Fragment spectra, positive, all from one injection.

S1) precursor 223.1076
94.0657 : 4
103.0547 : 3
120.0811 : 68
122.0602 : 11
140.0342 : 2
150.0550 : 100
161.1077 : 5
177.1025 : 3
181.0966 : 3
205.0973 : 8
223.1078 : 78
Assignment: Ion C11H15N2O3+, likely [M+H]+ of C11H14N2O3; structure open. tR 4.5 min.
Chance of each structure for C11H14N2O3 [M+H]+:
2-(propanoylamino)-3-pyridin-4-ylpropanoic acid, CCC(=O)NC(Cc1ccncc1)C(=O)O (10%)
Glycyl-phenylalanine, NCC(=O)NC(Cc1ccccc1)C(=O)O (6%)
other (84%)
Peak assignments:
223.1078 C11H15N2O3+ precursor
205.0973 C11H13N2O2+ loss of H2O
161.1077 C10H13N2+ loss of CH2O3
150.0550 C8H8NO2+ loss of C3H7NO
122.0602 C7H8NO+ loss of C4H7NO2
120.0811 C8H10N+ loss of C3H5NO3
94.0657 C6H8N+ loss of C5H7NO3

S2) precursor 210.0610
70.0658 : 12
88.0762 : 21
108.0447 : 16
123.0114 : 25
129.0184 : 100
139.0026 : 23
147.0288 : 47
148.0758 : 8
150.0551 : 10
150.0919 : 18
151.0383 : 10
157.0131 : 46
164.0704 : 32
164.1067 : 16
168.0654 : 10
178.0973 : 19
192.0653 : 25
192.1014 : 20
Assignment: Ion formula C6H12NO7+; adduct and structure open. tR 4.5 min.
Peak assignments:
157.0131 C6H5O5+ loss of 2 H2O + NH3
147.0288 C5H7O5+ loss of CH5NO2
129.0184 C5H5O4+ loss of CH7NO3

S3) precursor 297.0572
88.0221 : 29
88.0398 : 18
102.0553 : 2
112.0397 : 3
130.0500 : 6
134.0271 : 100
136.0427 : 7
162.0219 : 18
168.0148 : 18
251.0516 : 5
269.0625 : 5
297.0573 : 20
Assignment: Ion C9H17N2O5S2+, likely [M+H]+ of C9H16N2O5S2; structure open. tR 4.6 min.
Chance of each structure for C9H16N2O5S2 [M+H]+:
CNC(CSSCC(C(=O)O)N(C)C=O)C(=O)O (in silico) (15%)
other (85%)
Peak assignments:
297.0573 C9H17N2O5S2+ precursor
269.0625 C8H17N2O4S2+ loss of CO
251.0516 C8H15N2O3S2+ loss of CH2O2
168.0148 C4H10NO2S2+ loss of C5H7NO3
162.0219 C5H8NO3S+ loss of C4H9NO2S
136.0427 C4H10NO2S+ loss of C5H7NO3S
134.0271 C4H8NO2S+ loss of C5H9NO3S
130.0500 C5H8NO3+ loss of C4H9NO2S2
88.0398 C3H6NO2+
88.0221 C3H6NS+

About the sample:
Species: Streptomyces scabies
Instrument: Q Exactive
Sample metadata: genotype: knockout; medium: YMS; extract: methanol
Dataset: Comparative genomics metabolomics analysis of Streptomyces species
